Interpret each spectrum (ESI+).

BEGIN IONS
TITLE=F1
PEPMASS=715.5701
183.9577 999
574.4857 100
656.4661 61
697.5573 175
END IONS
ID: Not annotated. RT 48.8 min.

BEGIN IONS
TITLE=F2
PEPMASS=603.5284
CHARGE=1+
91.0539 36 C7H7+
93.0695 93 C7H9+
95.0851 636 C7H11+
97.1007 192 C7H13+
105.0695 39 C8H9+
107.0849 96 C8H11+
109.1006 394 C8H13+
111.1163 83 C8H15+
119.0849 62 C9H11+
121.1005 118 C9H13+
123.1162 293 C9H15+
125.1323 21
133.1005 84 C10H13+
135.1160 110 C10H15+
137.1316 146 C10H17+
147.1158 71 C11H15+
149.1315 59 C11H17+
151.1474 48 C11H19+
153.1268 29 C10H17O+
161.1315 82 C12H17+
163.1470 66 C12H19+
175.1467 74 C13H19+
189.1628 19
245.2250 40 C18H29+
249.2562 23
263.2351 168 C18H31O+
267.2661 79 C18H35O+
603.5308 999 C39H71O4+ (precursor)
END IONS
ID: C39H71O4+; most likely C39H72O5 as [M+H-H2O]+. No structure assigned. Likely class: Glycerolipids. RT 49.6 min.

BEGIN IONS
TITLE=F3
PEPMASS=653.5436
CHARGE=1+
91.0537 772 C7H7+
93.0694 520 C7H9+
95.0850 999 C7H11+
97.1007 299 C7H13+
105.0693 547 C8H9+
107.0849 313 C8H11+
109.1006 636 C8H13+
111.1162 140 C8H15+
117.0692 495 C9H9+
119.0849 471 C9H11+
121.1005 289 C9H13+
123.1161 241 C9H15+
129.0693 145 C10H9+
131.0847 699 C10H11+
133.1003 325 C10H13+
135.1159 133 C10H15+
137.1319 97 C10H17+
143.0845 143 C11H11+
145.1002 436 C11H13+
147.1157 183 C11H15+
157.1001 123 C12H13+
159.1157 295 C12H15+
161.1316 126 C12H17+
173.1313 188 C13H17+
184.0721 123 C9H12O4+•
185.1312 83 C14H17+
201.1624 168 C15H21+
653.5457 705 C43H73O4+ (precursor)
END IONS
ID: The ion is C43H73O4+. Likely class: Glycerolipids. RT 49.7 min.

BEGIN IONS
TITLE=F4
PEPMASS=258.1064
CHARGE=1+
98.0912 55
98.9722 50
104.1064 999 C5H14NO+
124.9991 93 C2H6O4P+
156.0533 51
184.0728 84 C5H15NO4P+ loss of C3H6O2
187.7952 58
241.9966 65
253.8866 57
258.1093 230 C8H21NO6P+ (precursor)
END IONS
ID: The ion is C8H21NO6P+. Likely class: Glycerophospholipids. RT 49.8 min.

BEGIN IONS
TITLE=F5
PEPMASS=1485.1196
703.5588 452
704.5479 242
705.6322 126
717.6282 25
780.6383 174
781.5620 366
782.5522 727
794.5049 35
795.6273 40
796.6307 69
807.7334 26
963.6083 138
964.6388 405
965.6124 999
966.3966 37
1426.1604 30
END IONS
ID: Unknown. RT 49.8 min.

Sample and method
Source: Mus musculus
Preparation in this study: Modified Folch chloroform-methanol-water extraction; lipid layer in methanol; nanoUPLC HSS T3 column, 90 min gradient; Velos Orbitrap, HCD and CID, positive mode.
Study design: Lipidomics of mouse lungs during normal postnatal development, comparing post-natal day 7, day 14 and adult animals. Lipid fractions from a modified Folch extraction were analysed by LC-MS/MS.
Material: lung
Strain: C57BL/6J
Method: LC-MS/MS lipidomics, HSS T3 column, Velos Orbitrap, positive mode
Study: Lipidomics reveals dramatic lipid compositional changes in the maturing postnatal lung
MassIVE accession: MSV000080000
